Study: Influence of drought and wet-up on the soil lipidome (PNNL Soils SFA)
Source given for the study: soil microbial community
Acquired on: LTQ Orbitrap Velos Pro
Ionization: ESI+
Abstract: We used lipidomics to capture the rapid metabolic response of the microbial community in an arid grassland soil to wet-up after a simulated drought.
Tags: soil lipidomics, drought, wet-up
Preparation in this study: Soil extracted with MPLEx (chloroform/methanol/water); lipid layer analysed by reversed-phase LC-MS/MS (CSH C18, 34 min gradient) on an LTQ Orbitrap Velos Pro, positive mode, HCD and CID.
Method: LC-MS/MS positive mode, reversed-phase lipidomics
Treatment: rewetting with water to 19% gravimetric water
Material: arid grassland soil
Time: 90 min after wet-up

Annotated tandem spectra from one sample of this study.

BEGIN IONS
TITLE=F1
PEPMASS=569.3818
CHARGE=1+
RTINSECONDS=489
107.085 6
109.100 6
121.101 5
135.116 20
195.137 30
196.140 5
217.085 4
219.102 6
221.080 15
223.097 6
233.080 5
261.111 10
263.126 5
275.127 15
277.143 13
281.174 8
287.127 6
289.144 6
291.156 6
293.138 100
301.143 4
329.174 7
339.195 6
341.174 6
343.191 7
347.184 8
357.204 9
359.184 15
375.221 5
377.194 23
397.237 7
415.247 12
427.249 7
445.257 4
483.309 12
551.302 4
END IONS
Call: Ion C35H53O6+, likely [M+H]+ of C35H52O6; structure open. Confidence 0.91.
Peak assignments: 483.309: C30H43O5+ (C5H10O lost) | 445.257: C26H37O6+ | 415.247: C25H35O5+ | 397.237: C25H33O4+ | 377.194: C21H29O6+ | 359.184: C21H27O5+ | 357.204: C22H29O4+ | 347.184: C20H27O5+ | 341.174: C21H25O4+ | 339.195: C22H27O3+ | 329.174: C20H25O4+ | 301.143: C18H21O4+ | 293.138: C16H21O5+ | 287.127: C17H19O4+ | 281.174: C16H25O4+ | 277.143: C16H21O4+ | 275.127: C16H19O4+ | 263.126: C15H19O4+ | 261.111: C15H17O4+ | 233.080: C13H13O4+ | 221.080: C12H13O4+ | 217.085: C13H13O3+ | 195.137: C12H19O2+ | 135.116: C10H15+ | 121.101: C9H13+ | 109.100: C8H13+ | 107.085: C8H11+

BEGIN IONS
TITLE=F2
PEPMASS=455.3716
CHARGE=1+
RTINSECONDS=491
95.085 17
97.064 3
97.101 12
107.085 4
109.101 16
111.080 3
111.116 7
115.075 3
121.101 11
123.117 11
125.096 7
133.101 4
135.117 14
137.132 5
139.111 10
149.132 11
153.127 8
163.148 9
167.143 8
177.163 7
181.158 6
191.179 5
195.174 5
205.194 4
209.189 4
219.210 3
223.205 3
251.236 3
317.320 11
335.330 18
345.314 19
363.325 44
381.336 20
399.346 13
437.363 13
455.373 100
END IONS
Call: Best ion formula, uncertain: C27H51O5+. Confidence 0.86.
Peak assignments: 455.373: precursor | 399.346: C24H47O4+ (C3H4O lost) | 381.336: C24H45O3+ (C3H6O2 lost) | 363.325: C24H43O2+ (C3H8O3 lost) | 345.314: C24H41O+ | 335.330: C23H43O+ | 317.320: C23H41+ | 251.236: C17H31O+ | 223.205: C15H27O+ | 219.210: C16H27+ | 209.189: C14H25O+ | 205.194: C15H25+ | 195.174: C13H23O+ | 191.179: C14H23+ | 181.158: C12H21O+ | 177.163: C13H21+ | 167.143: C11H19O+ | 163.148: C12H19+ | 153.127: C10H17O+ | 149.132: C11H17+ | 139.111: C9H15O+ | 137.132: C10H17+ | 135.117: C10H15+ | 133.101: C10H13+ | 125.096: C8H13O+ | 123.117: C9H15+ | 121.101: C9H13+ | 115.075: C6H11O2+ | 111.116: C8H15+ | 111.080: C7H11O+ | 109.101: C8H13+ | 107.085: C8H11+ | 97.101: C7H13+ | 97.064: C6H9O+ | 95.085: C7H11+

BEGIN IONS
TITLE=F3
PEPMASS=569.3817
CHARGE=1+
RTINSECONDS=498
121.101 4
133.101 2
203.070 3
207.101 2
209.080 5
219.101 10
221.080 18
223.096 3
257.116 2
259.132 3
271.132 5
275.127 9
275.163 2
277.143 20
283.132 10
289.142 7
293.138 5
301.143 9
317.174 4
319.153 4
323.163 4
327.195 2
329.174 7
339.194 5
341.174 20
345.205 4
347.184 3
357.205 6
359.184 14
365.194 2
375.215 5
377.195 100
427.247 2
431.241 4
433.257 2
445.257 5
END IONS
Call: Ion C35H53O6+, likely [M+H]+ of C35H52O6; structure open. Confidence 0.97.
Peak assignments: 445.257: C26H37O6+ | 377.195: C21H29O6+ | 375.215: C22H31O5+ | 359.184: C21H27O5+ | 357.205: C22H29O4+ | 341.174: C21H25O4+ | 339.194: C22H27O3+ | 329.174: C20H25O4+ | 323.163: C21H23O3+ | 301.143: C18H21O4+ | 293.138: C16H21O5+ | 289.142: C17H21O4+ | 283.132: C18H19O3+ | 277.143: C16H21O4+ | 275.127: C16H19O4+ | 271.132: C17H19O3+ | 221.080: C12H13O4+ | 219.101: C13H15O3+ | 209.080: C11H13O4+

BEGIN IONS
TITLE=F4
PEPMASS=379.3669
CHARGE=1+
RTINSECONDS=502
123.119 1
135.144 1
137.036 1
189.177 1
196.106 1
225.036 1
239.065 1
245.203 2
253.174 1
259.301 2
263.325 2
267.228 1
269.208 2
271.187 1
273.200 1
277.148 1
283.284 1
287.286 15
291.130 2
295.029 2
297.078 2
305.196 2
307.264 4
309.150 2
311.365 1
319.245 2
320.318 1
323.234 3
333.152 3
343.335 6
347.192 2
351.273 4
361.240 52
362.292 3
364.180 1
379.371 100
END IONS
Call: No annotation.

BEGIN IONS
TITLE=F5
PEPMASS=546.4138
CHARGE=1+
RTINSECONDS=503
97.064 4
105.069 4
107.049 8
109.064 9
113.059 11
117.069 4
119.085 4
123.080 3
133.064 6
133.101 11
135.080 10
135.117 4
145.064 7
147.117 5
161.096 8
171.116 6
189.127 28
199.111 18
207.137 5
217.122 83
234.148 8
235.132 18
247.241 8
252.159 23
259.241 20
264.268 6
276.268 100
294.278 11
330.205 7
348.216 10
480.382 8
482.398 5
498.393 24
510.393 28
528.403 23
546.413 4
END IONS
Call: The ion is C33H56NO5+. Confidence 0.99.
Peak assignments: 546.413: precursor | 528.403: C33H54NO4+ (H2O lost) | 510.393: C33H52NO3+ (2 H2O lost) | 498.393: C32H52NO3+ (CH4O2 lost) | 482.398: C32H52NO2+ (CH2O2 + H2O lost) | 480.382: C32H50NO2+ (CH6O3 lost) | 348.216: C20H30NO4+ | 330.205: C20H28NO3+ | 294.278: C19H36NO+ | 276.268: C19H34N+ | 264.268: C18H34N+ | 259.241: C19H31+ | 252.159: C14H22NO3+ | 247.241: C18H31+ | 235.132: C14H19O3+ | 234.148: C14H20NO2+ | 217.122: C14H17O2+ | 207.137: C13H19O2+ | 199.111: C14H15O+ | 189.127: C13H17O+ | 171.116: C13H15+ | 161.096: C11H13O+ | 147.117: C11H15+ | 145.064: C10H9O+ | 135.117: C10H15+ | 135.080: C9H11O+ | 133.101: C10H13+ | 133.064: C9H9O+ | 117.069: C9H9+ | 113.059: C6H9O2+ | 109.064: C7H9O+ | 107.049: C7H7O+ | 105.069: C8H9+
